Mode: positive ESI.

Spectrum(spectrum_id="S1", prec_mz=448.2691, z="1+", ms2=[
    (83.049, 262, "C5H7O+"),
    (119.086, 50, "C9H11+"),
    (121.101, 70, "C9H13+"),
    (123.080, 57, "C8H11O+"),
    (133.101, 94, "C10H13+"),
    (139.039, 999, "C7H7O3+"),
    (139.075, 45, "C8H11O2+"),
    (167.070, 166, "C9H11O3+"),
    (183.065, 158, "C9H11O4+"),
    (235.096, 55, "C13H15O4+")
])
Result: Likely formula C25H34O6 ([M+NH4]+, ion C25H38NO6+). Elutes at 10.0 min.

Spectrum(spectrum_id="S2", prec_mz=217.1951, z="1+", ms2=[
    (69.070, 392, "C5H9+"),
    (81.070, 381, "C6H9+"),
    (95.086, 429, "C7H11+"),
    (107.086, 388, "C8H11+"),
    (109.101, 585, "C8H13+"),
    (119.086, 344, "C9H11+"),
    (123.117, 365, "C9H15+"),
    (147.117, 677, "C11H15+"),
    (161.133, 442, "C12H17+"),
    (217.195, 999, "precursor")
])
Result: Ion formula C16H25+; adduct and structure open. Elutes at 10.1 min.

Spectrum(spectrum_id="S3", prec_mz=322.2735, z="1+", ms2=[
    (59.050, 273, "C3H7O+"),
    (69.070, 559, "C5H9+"),
    (81.070, 639, "C6H9+"),
    (83.086, 423, "C6H11+"),
    (93.070, 999, "C7H9+"),
    (95.086, 685, "C7H11+"),
    (107.086, 759, "C8H11+"),
    (109.101, 399, "C8H13+"),
    (135.117, 737, "C10H15+"),
    (152.143, 297, "C10H18N+")
])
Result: Ion formula probably C20H36NO2+. This ion alone may not settle the call. Elutes at 10.1 min.

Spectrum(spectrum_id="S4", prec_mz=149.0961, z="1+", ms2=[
    (91.054, 144, "C7H7+"),
    (93.070, 238, "C7H9+"),
    (105.070, 252, "C8H9+"),
    (107.086, 104, "C8H11+"),
    (121.101, 560, "C9H13+"),
    (122.019, 140),
    (125.961, 70),
    (126.972, 71),
    (131.086, 137, "C10H11+"),
    (149.096, 999, "precursor")
])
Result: Ion formula C10H13O+; adduct and structure open. Elutes at 10.1 min.

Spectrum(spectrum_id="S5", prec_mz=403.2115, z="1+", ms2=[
    (83.049, 285, "C5H7O+"),
    (93.070, 73, "C7H9+"),
    (119.086, 77, "C9H11+"),
    (121.101, 91, "C9H13+"),
    (123.080, 82, "C8H11O+"),
    (133.101, 153, "C10H13+"),
    (139.039, 999, "C7H7O3+"),
    (141.055, 69, "C7H9O3+"),
    (167.070, 96, "C9H11O3+"),
    (183.065, 231, "C9H11O4+")
])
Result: Ion formula C23H31O6+; adduct and structure open. Elutes at 10.1 min.

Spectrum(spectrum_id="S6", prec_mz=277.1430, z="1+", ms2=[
    (83.049, 89, "C5H7O+"),
    (95.086, 446, "C7H11+"),
    (139.039, 225, "C7H7O3+"),
    (141.055, 806, "C7H9O3+"),
    (155.070, 66, "C8H11O3+"),
    (183.065, 999, "C9H11O4+"),
    (184.073, 131, "C9H12O4+•"),
    (213.923, 73),
    (234.125, 53),
    (235.133, 252, "C14H19O3+")
])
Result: Ion formula C16H21O4+; adduct and structure open. Elutes at 10.1 min.

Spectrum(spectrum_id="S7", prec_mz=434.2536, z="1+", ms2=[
    (83.049, 268, "C5H7O+"),
    (119.086, 81, "C9H11+"),
    (121.101, 72, "C9H13+"),
    (123.080, 53, "C8H11O+"),
    (133.101, 113, "C10H13+"),
    (139.039, 999, "C7H7O3+"),
    (139.075, 51, "C8H11O2+"),
    (167.070, 232, "C9H11O3+"),
    (183.065, 167, "C9H11O4+"),
    (235.096, 50, "C13H15O4+")
])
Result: Likely formula C24H32O6 ([M+NH4]+, ion C24H36NO6+). Elutes at 10.1 min.
Structure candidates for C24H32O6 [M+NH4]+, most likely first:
  Verrucosidin, COc1c(C)c(C2(C)OC2C(C)=CC(C)=CC2(C)OC(C)C3(C)OC23)oc(=O)c1C 0.21
  not listed 0.79

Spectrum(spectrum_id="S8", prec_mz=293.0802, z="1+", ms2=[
    (105.033, 8, "C7H5O+"),
    (250.062, 17),
    (277.049, 100, "C17H9O4+"),
    (278.057, 330, "C17H10O4+•"),
    (279.060, 30),
    (293.080, 999, "precursor")
])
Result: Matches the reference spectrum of karanjin. Formula C18H12O4, ion [M+H]+, structure COc1c(-c2ccccc2)oc2c(ccc3occc32)c1=O. Elutes at 10.1 min.

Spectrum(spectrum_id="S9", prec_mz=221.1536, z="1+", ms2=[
    (90.977, 549),
    (105.070, 140, "C8H9+"),
    (121.101, 999, "C9H13+"),
    (127.075, 144, "C7H11O2+"),
    (133.101, 476, "C10H13+"),
    (149.096, 389, "C10H13O+"),
    (161.133, 224, "C12H17+"),
    (175.148, 211, "C13H19+"),
    (203.144, 153, "C14H19O+"),
    (221.154, 140, "precursor")
])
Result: Ion formula C14H21O2+; adduct and structure open. Elutes at 10.1 min.

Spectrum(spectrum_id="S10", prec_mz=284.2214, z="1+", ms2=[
    (57.070, 204, "C4H9+"),
    (74.097, 988, "C4H12N+"),
    (101.023, 207, "C4H5O3+"),
    (115.039, 125, "C5H7O3+"),
    (127.039, 667, "C6H7O3+"),
    (147.117, 133, "C11H15+"),
    (165.128, 335, "C11H17O+"),
    (193.122, 143),
    (211.133, 572, "C12H19O3+"),
    (284.222, 999, "precursor")
])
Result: Ion formula C16H30NO3+; adduct and structure open. Elutes at 10.2 min.

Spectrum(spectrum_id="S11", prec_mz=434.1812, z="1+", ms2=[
    (67.055, 60, "C5H7+"),
    (85.065, 74, "C5H9O+"),
    (175.039, 17),
    (218.021, 34),
    (231.029, 999, "C12H7O5+"),
    (232.032, 68),
    (233.045, 833, "C12H9O5+"),
    (234.048, 52),
    (299.091, 138, "C17H15O5+"),
    (317.102, 142, "C17H17O6+")
])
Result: Likely formula C22H24O8 ([M+NH4]+, ion C22H28NO8+). Elutes at 10.2 min.

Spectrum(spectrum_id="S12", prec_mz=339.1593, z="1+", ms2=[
    (203.107, 35),
    (211.076, 47, "C14H11O2+"),
    (215.107, 32),
    (237.091, 35),
    (243.101, 172, "C15H15O3+"),
    (253.086, 40),
    (267.102, 146, "C17H15O3+"),
    (279.102, 38),
    (321.149, 999, "C21H21O3+"),
    (322.152, 123)
])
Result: Ion formula C21H23O4+; adduct and structure open. Elutes at 10.3 min.

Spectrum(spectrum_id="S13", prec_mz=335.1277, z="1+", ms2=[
    (105.034, 40, "C7H5O+"),
    (215.070, 13, "C13H11O3+"),
    (302.093, 15),
    (303.100, 9, "C20H15O3+"),
    (305.080, 290, "C19H13O4+"),
    (306.084, 32),
    (317.117, 28, "C21H17O3+"),
    (320.104, 23),
    (335.128, 999, "precursor")
])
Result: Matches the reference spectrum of Isopongaflavone. Formula C21H18O4, ion [M+H]+, structure COc1cc2c(c3oc(-c4ccccc4)cc(=O)c13)C=CC(C)(C)O2. Alternative with the same formula: pongaflavone (COc1c(-c2ccccc2)oc2c3c(ccc2c1=O)OC(C)(C)C=C3). Elutes at 10.3 min.

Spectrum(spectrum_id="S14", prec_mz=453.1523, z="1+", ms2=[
    (133.065, 52, "C9H9O+"),
    (165.091, 54, "C10H13O2+"),
    (193.086, 564, "C11H13O3+"),
    (201.052, 72, "C10H10NaO3+"),
    (216.076, 853, "C11H13NaO3+•"),
    (217.081, 81),
    (363.121, 999, "C20H20NaO5+"),
    (364.124, 140),
    (393.131, 80, "C21H22NaO6+"),
    (453.152, 574, "precursor")
])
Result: Likely formula C23H26O8 ([M+Na]+, ion C23H26NaO8+). Elutes at 10.3 min.
Structure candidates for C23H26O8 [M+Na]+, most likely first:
  C=CCc1cc(OC)c(OC(CO)C(OC(C)=O)c2ccc3c(c2)OCO3)c(OC)c1 (in silico) 0.09
  C=CCc1cc(OC)c(OC(C)C(OC(C)=O)c2cc(O)c3c(c2)OCO3)c(OC)c1 (in silico) 0.04
  C=CCc1cc(OC)c(OC(C)C(OC(C)=O)c2cc3c(cc2O)OCO3)c(OC)c1 (in silico) 0.03
  not listed 0.84

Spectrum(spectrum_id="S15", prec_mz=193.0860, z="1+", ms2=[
    (58.066, 332),
    (103.054, 158, "C8H7+"),
    (105.070, 507, "C8H9+"),
    (118.041, 474, "C8H6O+•"),
    (124.052, 254, "C7H8O2+•"),
    (133.065, 775, "C9H9O+"),
    (135.044, 999, "C8H7O2+"),
    (150.068, 287, "C9H10O2+•"),
    (165.091, 359, "C10H13O2+"),
    (193.086, 297, "precursor")
])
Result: Ion formula C11H13O3+; adduct and structure open. Elutes at 10.4 min.

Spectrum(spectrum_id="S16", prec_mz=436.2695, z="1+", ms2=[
    (137.060, 46, "C8H9O2+ (*c1ccc(OC)c(OC)c1)"),
    (147.081, 82, "C10H11O+"),
    (151.076, 999, "C9H11O2+ (*Cc1ccc(OC)c(OC)c1)"),
    (152.079, 47),
    (163.076, 54, "C10H11O2+"),
    (165.091, 165, "C10H13O2+"),
    (177.091, 149, "C11H13O2+"),
    (191.107, 54, "C12H15O2+"),
    (340.167, 287, "C21H24O4+•"),
    (355.191, 282, "C22H27O4+")
])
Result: 4-[(2R,3R)-3-[(3,4-dimethoxyphenyl)methyl]-4-methoxy-2-(methoxymethyl)butyl]-1,2-dimethoxybenzene, C24H34O6, [M+NH4]+, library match (level 2). SMILES COCC(Cc1ccc(OC)c(OC)c1)C(COC)Cc1ccc(OC)c(OC)c1. Elutes at 10.5 min.

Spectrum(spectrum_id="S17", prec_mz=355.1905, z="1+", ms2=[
    (136.052, 65),
    (137.060, 58, "C8H9O2+"),
    (147.081, 81, "C10H11O+"),
    (151.076, 999, "C9H11O2+"),
    (163.075, 78, "C10H11O2+"),
    (165.091, 190, "C10H13O2+"),
    (177.091, 174, "C11H13O2+"),
    (191.107, 67, "C12H15O2+"),
    (340.167, 315, "C21H24O4+•"),
    (355.191, 129, "precursor")
])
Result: Ion formula C22H27O4+; adduct and structure open. Elutes at 10.5 min.

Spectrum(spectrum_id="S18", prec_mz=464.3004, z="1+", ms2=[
    (147.080, 97, "C10H11O+"),
    (151.076, 999, "C9H11O2+"),
    (152.079, 61),
    (165.091, 196, "C10H13O2+"),
    (177.091, 169, "C11H13O2+"),
    (191.107, 66, "C12H15O2+"),
    (217.122, 66, "C14H17O2+"),
    (340.167, 353),
    (355.191, 522),
    (356.195, 92)
])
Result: Likely formula C26H38O6 ([M+NH4]+, ion C26H42NO6+). Likely class: Dibenzylbutane lignans. Elutes at 10.5 min.

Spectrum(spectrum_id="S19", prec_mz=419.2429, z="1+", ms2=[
    (136.052, 52),
    (147.081, 65, "C10H11O+"),
    (151.075, 999, "C9H11O2+ (*Cc1ccc(OC)c(OC)c1)"),
    (152.079, 45),
    (163.075, 51, "C10H11O2+"),
    (165.091, 134, "C10H13O2+"),
    (177.091, 130, "C11H13O2+"),
    (191.107, 49, "C12H15O2+"),
    (340.167, 214, "C21H24O4+•"),
    (355.191, 62, "C22H27O4+")
])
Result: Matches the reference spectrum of 4-[(2R,3R)-3-[(3,4-dimethoxyphenyl)methyl]-4-methoxy-2-(methoxymethyl)butyl]-1,2-dimethoxybenzene. Formula C24H34O6, ion [M+H]+, structure COCC(Cc1ccc(OC)c(OC)c1)C(COC)Cc1ccc(OC)c(OC)c1. Elutes at 10.5 min.

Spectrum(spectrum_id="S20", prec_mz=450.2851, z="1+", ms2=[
    (137.060, 53, "C8H9O2+"),
    (147.081, 101, "C10H11O+"),
    (151.076, 999, "C9H11O2+"),
    (152.079, 51),
    (165.091, 170, "C10H13O2+"),
    (177.091, 153, "C11H13O2+"),
    (191.107, 49, "C12H15O2+"),
    (340.167, 348),
    (355.191, 418, "C22H27O4+"),
    (356.194, 57)
])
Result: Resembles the [M+NH4]+ spectrum of 4-[(2R,3R)-3-[(3,4-dimethoxyphenyl)methyl]-4-methoxy-2-(methoxymethyl)butyl]-1,2-dimethoxybenzene (COCC(Cc1ccc(OC)c(OC)c1)C(COC)Cc1ccc(OC)c(OC)c1, m/z 436.2694); the precursor differs by +CH2. Formula C25H36O6, [M+NH4]+. Most simply one more CH2 (methylated form or homolog), position undetermined. The link is tentative. Elutes at 10.5 min.

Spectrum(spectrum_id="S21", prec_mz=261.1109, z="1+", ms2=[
    (171.081, 174, "C12H11O+"),
    (173.096, 462, "C12H13O+"),
    (179.070, 198, "C10H11O3+"),
    (199.076, 200, "C13H11O2+"),
    (201.091, 999, "C13H13O2+"),
    (203.070, 174, "C12H11O3+"),
    (217.086, 387, "C13H13O3+"),
    (229.086, 506, "C14H13O3+"),
    (231.102, 817, "C14H15O3+"),
    (261.112, 486, "precursor")
])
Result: Ion formula C15H17O4+; adduct and structure open. Elutes at 10.5 min.
Structure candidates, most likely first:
  Antrocamphin O, C=C(C)C#Cc1c(C)c(OC)c2c(c1OC)OCO2 as [M+H]+ 0.15
  COCOc1cc2c(c(OC)c1C=O)C=CC(C)(C)O2 as [M+H-H2O]+ 0.04
  Benzocamphorin B, C=C(C)C#Cc1c(C)c(OC)c(OC)c2c1OCO2 as [M+H]+ 0.03
  COCOc1cc(OC)c2c(c1C=O)OC(C)(C)C=C2 as [M+H-H2O]+ 0.03
  not listed 0.75

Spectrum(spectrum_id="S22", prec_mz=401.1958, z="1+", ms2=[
    (105.070, 88, "C8H9+"),
    (118.041, 60),
    (124.052, 43),
    (133.065, 167, "C9H9O+"),
    (150.068, 50),
    (161.060, 52, "C10H9O2+"),
    (165.091, 125, "C10H13O2+"),
    (193.086, 999, "C11H13O3+ (*Oc1c(OC)cc(CC=C)cc1OC)"),
    (194.089, 63),
    (208.110, 143, "C12H16O3+•")
])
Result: 2-(4-Allyl-2,6-dimethoxyphenoxy)-1-(3,4,5-trimethoxyphenyl)-1-propanol, C23H30O7, [M+H-H2O]+, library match (level 2). SMILES C=CCc1cc(OC)c(OC(C)C(O)c2cc(OC)c(OC)c(OC)c2)c(OC)c1. Elutes at 10.5 min.

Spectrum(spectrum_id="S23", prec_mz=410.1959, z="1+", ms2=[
    (282.076, 123, "C16H12NO4+"),
    (322.108, 11, "C19H16NO4+"),
    (324.123, 23, "C19H18NO4+"),
    (334.108, 27),
    (336.123, 30, "C20H18NO4+"),
    (340.120, 30, "C19H18NO5+"),
    (352.118, 86, "C20H18NO5+"),
    (354.134, 24, "C20H20NO5+"),
    (392.185, 21, "C24H26NO4+"),
    (410.196, 999, "precursor")
])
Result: Likely formula C24H27NO5 ([M+H]+, ion C24H28NO5+). Elutes at 10.5 min.

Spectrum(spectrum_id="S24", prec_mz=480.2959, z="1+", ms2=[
    (62.060, 28),
    (147.081, 74, "C10H11O+"),
    (151.076, 999, "C9H11O2+"),
    (152.079, 28),
    (165.092, 175, "C10H13O2+"),
    (177.091, 155, "C11H13O2+"),
    (191.107, 29, "C12H15O2+"),
    (340.167, 265),
    (355.191, 350),
    (356.194, 55)
])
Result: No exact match. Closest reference: 4-[(2R,3R)-3-[(3,4-dimethoxyphenyl)methyl]-4-methoxy-2-(methoxymethyl)butyl]-1,2-dimethoxybenzene, COCC(Cc1ccc(OC)c(OC)c1)C(COC)Cc1ccc(OC)c(OC)c1 ([M+NH4]+ 436.2694), shifted by +44.0262 (+C2H4O). Formula C26H38O7, [M+NH4]+. The formula is firmer than the structure. Elutes at 10.5 min.

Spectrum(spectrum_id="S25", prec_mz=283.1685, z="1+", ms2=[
    (69.070, 118),
    (91.054, 825, "C7H7+"),
    (105.070, 89, "C8H9+"),
    (149.060, 38, "C9H9O2+"),
    (181.102, 82, "C14H13+"),
    (185.096, 96),
    (209.096, 51, "C15H13O+"),
    (227.107, 999, "C15H15O2+"),
    (228.110, 95),
    (283.169, 452, "precursor")
])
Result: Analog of 3-methoxy-5-(2-phenylethyl)-2-prenylphenol (COc1cc(CCc2ccccc2)cc(O)c1CC=C(C)C); mass difference -14.0157, -CH2. So [M+H]+ of C19H22O2. Most simply one CH2 fewer (demethylated form or lower homolog), position undetermined. The link is tentative. Elutes at 10.5 min.

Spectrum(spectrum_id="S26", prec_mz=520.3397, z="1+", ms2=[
    (60.081, 52, "C3H10N+"),
    (86.097, 210, "C5H12N+"),
    (101.071, 135),
    (104.107, 883, "C5H14NO+"),
    (125.000, 67, "C2H6O4P+"),
    (184.074, 999, "C5H15NO4P+"),
    (223.097, 175, "C12H15O4+"),
    (251.091, 84),
    (283.060, 488),
    (520.341, 106, "precursor")
])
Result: lysophosphatidylcholine; LPC 18:2; C26H50NO7P; [M+H]+. Elutes at 10.5 min.

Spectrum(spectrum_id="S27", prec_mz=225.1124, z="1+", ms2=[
    (151.076, 999, "C9H11O2+"),
    (161.970, 242),
    (162.008, 203),
    (162.067, 269, "C10H10O2+•"),
    (165.091, 609, "C10H13O2+"),
    (167.070, 421, "C9H11O3+"),
    (168.078, 265, "C9H12O3+•"),
    (193.086, 567, "C11H13O3+"),
    (220.907, 237),
    (225.112, 559, "precursor")
])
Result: Ion formula C12H17O4+; adduct and structure open. Elutes at 10.5 min.

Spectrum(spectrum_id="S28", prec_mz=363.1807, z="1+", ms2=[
    (123.044, 137, "C7H7O2+"),
    (137.060, 265, "C8H9O2+"),
    (187.077, 101),
    (187.111, 165, "C13H15O+"),
    (201.127, 380, "C14H17O+"),
    (211.112, 151, "C15H15O+"),
    (229.123, 999, "C15H17O2+"),
    (230.126, 116),
    (247.133, 211, "C15H19O3+"),
    (303.158, 595, "C18H23O4+")
])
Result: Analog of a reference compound (CC(=O)OC1CCC(C)C2(C)C(OC(C)=O)c3c(C)coc3C(=O)C12); mass difference +14.0157, +CH2. So [M+H]+ of C20H26O6. Treat the relationship as a lead only. Elutes at 10.6 min.

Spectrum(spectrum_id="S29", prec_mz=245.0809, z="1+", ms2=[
    (59.050, 32, "C3H7O+"),
    (84.960, 28),
    (162.974, 23),
    (176.972, 32),
    (180.984, 40),
    (187.039, 14, "C11H7O3+"),
    (189.055, 139, "C11H9O3+"),
    (203.071, 60, "C12H11O3+"),
    (230.058, 14, "C13H10O4+•"),
    (245.081, 999, "precursor")
])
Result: Ion formula C14H13O4+; adduct and structure open. Elutes at 10.6 min.

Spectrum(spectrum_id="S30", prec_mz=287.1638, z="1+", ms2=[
    (161.060, 36, "C10H9O2+"),
    (171.081, 32, "C12H11O+"),
    (185.096, 41, "C13H13O+"),
    (199.076, 36, "C13H11O2+"),
    (203.107, 80, "C13H15O2+"),
    (217.122, 32, "C14H17O2+"),
    (231.102, 125, "C14H15O3+"),
    (233.117, 78, "C14H17O3+"),
    (269.153, 31, "C18H21O2+"),
    (287.164, 999, "precursor")
])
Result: Ion formula C18H23O3+; adduct and structure open. Elutes at 10.6 min.

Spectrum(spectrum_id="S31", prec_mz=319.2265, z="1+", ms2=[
    (67.055, 232, "C5H7+"),
    (95.049, 999, "C6H7O+"),
    (109.101, 315, "C8H13+"),
    (123.117, 479, "C9H15+"),
    (163.076, 778, "C10H11O2+"),
    (187.112, 379, "C13H15O+"),
    (241.195, 263, "C18H25+"),
    (259.205, 212, "C18H27O+"),
    (283.205, 447, "C20H27O+"),
    (301.216, 794, "C20H29O2+")
])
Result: Ion formula C20H31O3+; adduct and structure open. Elutes at 10.6 min.
Structure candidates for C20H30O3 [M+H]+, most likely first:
  Prehispanolone, CC1C(=O)CC2C(C)(C)CCCC2(C)C12CCC1(C=COC1)O2 0.14
  not listed 0.86

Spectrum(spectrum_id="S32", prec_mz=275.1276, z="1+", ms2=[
    (99.987, 18),
    (135.044, 11),
    (160.052, 18),
    (165.055, 94, "C9H9O3+"),
    (175.075, 12),
    (219.033, 36),
    (219.065, 318, "C12H11O4+"),
    (220.068, 17),
    (233.081, 144, "C13H13O4+"),
    (275.128, 999, "precursor")
])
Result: Ion formula C16H19O4+; adduct and structure open. Elutes at 10.6 min.

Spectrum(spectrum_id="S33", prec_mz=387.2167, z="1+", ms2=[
    (83.049, 300, "C5H7O+"),
    (107.086, 248, "C8H11+"),
    (111.081, 999, "C7H11O+"),
    (139.039, 628, "C7H7O3+"),
    (151.076, 491, "C9H11O2+"),
    (159.117, 336, "C12H15+"),
    (175.111, 309, "C12H15O+"),
    (207.101, 315, "C12H15O3+"),
    (277.141, 297),
    (327.195, 866, "C21H27O3+")
])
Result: Ion formula C23H31O5+; adduct and structure open. Elutes at 10.7 min.

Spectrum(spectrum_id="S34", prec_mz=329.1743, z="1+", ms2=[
    (107.086, 645, "C8H11+"),
    (135.080, 999, "C9H11O+"),
    (137.060, 276, "C8H9O2+"),
    (147.081, 395, "C10H11O+"),
    (163.076, 694, "C10H11O2+"),
    (189.091, 425, "C12H13O2+"),
    (201.127, 332, "C14H17O+"),
    (217.122, 280, "C14H17O2+"),
    (229.086, 408, "C14H13O3+"),
    (311.164, 349, "C20H23O3+")
])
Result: Ion formula C20H25O4+; adduct and structure open. Elutes at 10.7 min.

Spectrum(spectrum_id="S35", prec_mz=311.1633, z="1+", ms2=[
    (105.070, 253, "C8H9+"),
    (107.086, 902, "C8H11+"),
    (123.080, 244, "C8H11O+"),
    (135.081, 955, "C9H11O+"),
    (147.080, 345, "C10H11O+"),
    (163.075, 514, "C10H11O2+"),
    (189.091, 682, "C12H13O2+"),
    (201.127, 612, "C14H17O+"),
    (215.107, 295, "C14H15O2+"),
    (311.164, 999, "precursor")
])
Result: Ion formula C20H23O3+; adduct and structure open. Co-elutes with S34, which gives this ion as a fragment: possibly formed in the source. Elutes at 10.7 min.

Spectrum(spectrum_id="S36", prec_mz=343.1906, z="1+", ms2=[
    (107.086, 463, "C8H11+"),
    (127.039, 553, "C6H7O3+"),
    (135.081, 692, "C9H11O+"),
    (147.081, 878, "C10H11O+"),
    (161.096, 530, "C11H13O+"),
    (163.076, 383, "C10H11O2+"),
    (189.091, 499, "C12H13O2+"),
    (201.128, 847, "C14H17O+"),
    (311.164, 999, "C20H23O3+"),
    (343.190, 598, "precursor")
])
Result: Ion formula C21H27O4+; adduct and structure open. Elutes at 10.7 min.

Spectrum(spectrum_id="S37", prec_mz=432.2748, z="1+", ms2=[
    (83.049, 356, "C5H7O+"),
    (119.086, 999, "C9H11+"),
    (123.080, 549, "C8H11O+"),
    (135.081, 412, "C9H11O+"),
    (139.039, 929, "C7H7O3+"),
    (159.117, 365, "C12H15+"),
    (207.101, 466, "C12H15O3+"),
    (239.143, 418, "C17H19O+"),
    (315.158, 407),
    (369.207, 353, "C23H29O4+")
])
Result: Ion formula C25H38NO5+; adduct and structure open. Elutes at 10.7 min.

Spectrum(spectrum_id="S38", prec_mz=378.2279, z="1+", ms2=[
    (107.086, 239, "C8H11+"),
    (135.080, 412, "C9H11O+"),
    (137.060, 260, "C8H9O2+"),
    (147.081, 373, "C10H11O+"),
    (163.076, 335, "C10H11O2+"),
    (189.091, 471, "C12H13O2+"),
    (201.127, 467, "C14H17O+"),
    (217.122, 322, "C14H17O2+"),
    (311.164, 999, "C20H23O3+"),
    (329.175, 261, "C20H25O4+")
])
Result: Likely formula C21H28O5 ([M+NH4]+, ion C21H32NO5+). Elutes at 10.7 min.
Structure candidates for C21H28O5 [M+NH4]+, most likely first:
  COC1(CC(C)=CCCC(C)=CC2CC(C)=CC(=O)O2)C=C(C)C(=O)O1 (in silico) 0.08
  COC1(CC(C)=CCCC(C)=CCC(O)c2ccoc2)C=C(C)C(=O)O1 (in silico) 0.04
  not listed 0.88

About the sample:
Instrument: Q-Exactive plus
Study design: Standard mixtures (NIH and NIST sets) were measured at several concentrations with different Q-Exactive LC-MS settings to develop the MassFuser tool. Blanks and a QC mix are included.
Dose: concentration level 1
Method: MS1 resolution 17K, TOP8
Run type: standard
Material: NIH standard mixture
Project: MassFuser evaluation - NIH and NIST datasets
